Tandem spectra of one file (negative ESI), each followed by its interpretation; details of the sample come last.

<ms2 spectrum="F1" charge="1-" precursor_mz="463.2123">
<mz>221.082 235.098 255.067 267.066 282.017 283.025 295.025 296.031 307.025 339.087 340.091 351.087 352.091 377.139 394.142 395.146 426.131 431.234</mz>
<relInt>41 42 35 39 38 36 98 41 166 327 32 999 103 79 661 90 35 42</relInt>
<label>"C12H13O4-" "C13H15O4-" "" "" "" "" "" "" "" "C19H15O6-" "" "C20H15O6-" "" "C23H21O5- (loss of C5H10O)" "C23H22O6-•" "" "" ""</label>
</ms2>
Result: Ion C28H31O6-, likely [M-H]- of C28H32O6; structure open. Class: Benzopyrans. Collision energy 27.5.

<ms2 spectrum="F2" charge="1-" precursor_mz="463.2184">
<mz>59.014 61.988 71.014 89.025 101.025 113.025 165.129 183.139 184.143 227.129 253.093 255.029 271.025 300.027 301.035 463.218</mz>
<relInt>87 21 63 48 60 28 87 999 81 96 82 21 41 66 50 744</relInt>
<label>"C2H3O2-" "" "C3H3O2-" "C3H5O3-" "C4H5O3-" "" "C11H17O-" "C11H19O2-" "" "C12H19O4-" "C9H17O8-" "" "" "" "" "precursor"</label>
</ms2>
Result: Ion C21H35O11-, likely [M-H]- of C21H36O11; structure open. Collision energy 27.5.

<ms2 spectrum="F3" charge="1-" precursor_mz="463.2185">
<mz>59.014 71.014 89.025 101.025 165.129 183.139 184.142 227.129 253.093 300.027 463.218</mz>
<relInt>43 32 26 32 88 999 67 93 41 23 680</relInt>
<label>"C2H3O2-" "" "" "" "C11H17O-" "C11H19O2-" "" "C12H19O4-" "C9H17O8-" "" "precursor"</label>
</ms2>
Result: Ion formula C21H35O11-; adduct and structure open. Collision energy 27.5.

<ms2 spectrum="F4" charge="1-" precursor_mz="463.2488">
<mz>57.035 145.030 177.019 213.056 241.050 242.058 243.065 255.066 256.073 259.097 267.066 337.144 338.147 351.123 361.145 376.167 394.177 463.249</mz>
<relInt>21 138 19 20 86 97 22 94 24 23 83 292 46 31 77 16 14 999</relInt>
<label>"C3H5O-" "C9H5O2-" "C9H5O4-" "C13H9O3-" "C14H9O4-" "C14H10O4-•" "" "C15H11O4-" "" "C15H15O4-" "C16H11O4-" "C21H21O4-" "" "C21H19O5-" "C23H21O4-" "" "" "precursor"</label>
</ms2>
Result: Ion C29H35O5-, likely [M-H]- of C29H36O5; structure open. Collision energy 27.5.
Ranked candidates for C29H36O5 [M-H]-: 0.07 CC(C)=CCCC(C)(O)C1CC2=C(O1)C(C)(CC=C(C)C)C(=O)C(=C(O)c1ccccc1)C2=O; 0.06 CC(C)=CCC1(C)C(=O)C(=C(O)c2ccccc2)C2=C(C1=O)C1CC(C)(CCC1C(C)(C)O)O2; 0.87 not listed

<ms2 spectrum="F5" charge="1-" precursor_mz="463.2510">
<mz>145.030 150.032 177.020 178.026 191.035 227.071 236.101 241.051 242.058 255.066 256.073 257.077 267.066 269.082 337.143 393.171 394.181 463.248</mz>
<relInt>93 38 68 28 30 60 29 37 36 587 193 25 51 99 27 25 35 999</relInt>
<label>"C9H5O2-" "" "C9H5O4-" "" "C10H7O4-" "C14H11O3-" "" "C14H9O4-" "" "C15H11O4-" "" "" "C16H11O4-" "C16H13O4-" "" "C24H25O5- (loss of C5H10)" "" "precursor"</label>
</ms2>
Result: Ion C29H35O5-, likely [M-H]- of C29H36O5; structure open. Collision energy 27.5.

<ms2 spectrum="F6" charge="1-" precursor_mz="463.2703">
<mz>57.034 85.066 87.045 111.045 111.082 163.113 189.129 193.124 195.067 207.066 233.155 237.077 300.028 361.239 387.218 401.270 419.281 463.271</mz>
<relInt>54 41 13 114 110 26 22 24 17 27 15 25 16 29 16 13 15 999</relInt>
<label>"C3H5O-" "C5H9O-" "C4H7O2-" "C6H7O2-" "C7H11O-" "C11H15O-" "C13H17O-" "C12H17O2-" "C10H11O4-" "C11H11O4-" "C15H21O2-" "C12H13O5-" "" "C22H33O4-" "C23H31O5- (loss of C3H8O2)" "C25H37O4- (loss of CH2O3)" "C25H39O5- (loss of CO2)" "precursor"</label>
</ms2>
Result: Ion C26H39O7-, likely [M-H]- of C26H40O7; structure open. Collision energy 27.5.

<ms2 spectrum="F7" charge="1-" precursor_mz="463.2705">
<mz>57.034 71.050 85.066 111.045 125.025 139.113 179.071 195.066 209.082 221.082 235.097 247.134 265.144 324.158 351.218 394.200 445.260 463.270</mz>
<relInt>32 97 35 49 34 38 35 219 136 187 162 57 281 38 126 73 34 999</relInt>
<label>"C3H5O-" "C4H7O-" "C5H9O-" "C6H7O2-" "C6H5O3-" "C9H15O-" "C10H11O3-" "C10H11O4-" "C11H13O4-" "C12H13O4-" "C13H15O4-" "C15H19O3-" "C15H21O4-" "C17H24O6-•" "C20H31O5-" "C21H30O7-•" "C26H37O6- (loss of H2O)" "precursor"</label>
</ms2>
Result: Ion C26H39O7-, likely [M-H]- of C26H40O7; structure open. Collision energy 27.5.

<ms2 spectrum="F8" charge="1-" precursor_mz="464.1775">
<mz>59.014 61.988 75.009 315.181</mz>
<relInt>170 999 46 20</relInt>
<label>"C2H3O2-" "" "C2H3O3-" ""</label>
</ms2>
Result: Precursor ion composition C19H30NO12-; no structure assigned. Collision energy 27.5.

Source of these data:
Organism listed for the study: Hypericum longistylum
MS platform: Q Exactive
Study: Reference metabolome of Hypericum longistylum, several tissues, redundant spectra removed
